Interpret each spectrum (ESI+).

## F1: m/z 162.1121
60.0788:15 70.0334:9 70.0642:11 82.0639:17 84.0817:35 84.9599:32 85.0286:582[C4H5O2+ (C3H11NO lost)] 86.0309:12 98.9755:38 100.0755:33 101.0593:23 102.0911:870[C5H12NO+ (C2H4O2 lost)] 103.0390:693[C4H7O3+ (C3H9N lost)] 103.0945:55 104.0420:39 110.0716:18 110.9765:18 119.0161:12 121.0498:12 128.9893:17 157.0340:11 160.1331:36 162.1121:999[C7H16NO3+ (precursor)]
Annotation: Ion formula C7H16NO3+; adduct and structure open. It comes off at 14 s.

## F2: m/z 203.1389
80.0503:63[C5H6N+ (C4H13NO3 lost)] 84.9584:54 85.0284:100[C4H5O2+ (C5H14N2O lost)] 86.0970:999[C5H12N+ (C4H7NO3 lost)] 87.0990:111 97.9692:67 100.0198:52 107.0514:53 112.9910:64 130.9993:71 132.1034:188 140.1067:108[C8H14NO+ (CH5NO2 lost)] 156.0333:118 156.1389:140 157.1287:83 158.1216:72 174.0398:67
Annotation: Ion C9H19N2O3+, likely [M+H]+ of C9H18N2O3; structure open. Class: Carboxylic acids and derivatives. It comes off at 32 s.
Ranked candidates for C9H18N2O3 [M+H]+: Ala-Leu, CC(C)CC(NC(=O)C(C)N)C(=O)O: 14%; Ala-Ile, CCC(C)C(NC(=O)C(C)N)C(=O)O: 12%; Leu-ala, CC(C)CC(N)C(=O)NC(C)C(=O)O: 8%; not listed: 66%

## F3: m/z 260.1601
70.0640:67[C4H8N+ (C7H14N2O4 lost)] 72.0821:133 83.0602:349[C4H7N2+ (C7H15NO4 lost)] 84.0445:917[C4H6NO+ (C7H16N2O3 lost)] 84.0805:228[C5H10N+ (C6H12N2O4 lost)] 85.0284:98[C4H5O2+ (C7H17N3O2 lost)] 86.0966:999[C5H12N+ (C6H10N2O4 lost)] 101.0723:67 110.0675:73 116.0710:85[C5H10NO2+ (C6H12N2O2 lost)] 119.0492:61[C8H7O+ (C3H15N3O3 lost)] 120.0804:126[C8H10N+ (C3H12N2O4 lost)] 123.0444:62[C7H7O2+ (C4H15N3O2 lost)] 129.0664:297[C5H9N2O2+ (C6H13NO2 lost)] 129.1027:142[C6H13N2O+ (C5H9NO3 lost)] 130.0670:58 130.0872:170 132.1020:199[C6H14NO2+ (C5H8N2O2 lost)] 133.0990:64 147.1117:209[C6H15N2O2+ (C5H7NO2 lost)] 159.0964:55 169.1355:70 171.0688:62 174.0477:58 175.1187:206 183.1128:54[C9H15N2O2+ (C2H7NO2 lost)] 196.1433:265[C10H18N3O+ (CH2O2 + H2O lost)] 197.1281:554[C10H17N2O2+ (CH5NO2 lost)] 198.1303:87 227.1151:50 242.1498:350[C11H20N3O3+ (H2O lost)] 243.1580:65
Annotation: Ion C11H22N3O4+, likely [M+H]+ of C11H21N3O4; structure open. Class: Carboxylic acids and derivatives. It comes off at 32 s.

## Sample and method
Source: Acinonyx jubatus
Mass spectrometer: maXis
Preparation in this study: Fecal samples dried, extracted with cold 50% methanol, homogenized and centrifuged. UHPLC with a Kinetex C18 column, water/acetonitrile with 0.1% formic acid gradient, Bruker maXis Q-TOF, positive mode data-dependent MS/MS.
Material: feces
Method: C18 UHPLC, maXis Q-TOF, positive mode
Extract: 50% methanol
Treatment: beef-only diet
Title: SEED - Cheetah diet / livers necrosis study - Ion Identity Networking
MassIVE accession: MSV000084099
